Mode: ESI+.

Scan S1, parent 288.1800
ion 67.0545: 14 C5H7+;
ion 81.0700: 14 C6H9+;
ion 91.0542: 23 C7H7+;
ion 93.0698: 13 C7H9+;
ion 95.0491: 16 C6H7O+;
ion 95.0855: 11 C7H11+;
ion 99.0440: 23 C5H7O2+;
ion 105.0699: 15 C8H9+;
ion 107.0855: 19 C8H11+;
ion 109.1012: 45 C8H13+;
ion 119.0856: 13 C9H11+;
ion 127.1117: 18 C8H15O+;
ion 133.1011: 100;
ion 151.1117: 56 C10H15O+;
ion 161.0961: 37 C11H13O+;
ion 179.1066: 31 C11H15O2+;
ion 207.1380: 20 C13H19O2+ loss of CH7NO3;
ion 215.1276: 25 C11H19O4+ loss of C3H7NO;
ion 225.1488: 14 C13H21O3+ loss of CH5NO2;
ion 227.1643: 16 C13H23O3+ loss of CH3NO2;
ion 235.1327: 13 C14H19O3+ loss of 2 H2O + NH3;
ion 253.1432: 22 C14H21O4+ loss of H2O + NH3
Result: Ion C14H26NO5+, likely [M+NH4]+ of C14H22O5; structure open. Retention 2.1 min.

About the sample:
Organism or sample type: Homo sapiens
Mass spectrometer: Q Exactive
Extract: ethanol-water (9:1)
Material: oral cavity swab
Method: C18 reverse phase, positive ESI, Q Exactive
Time: day 4
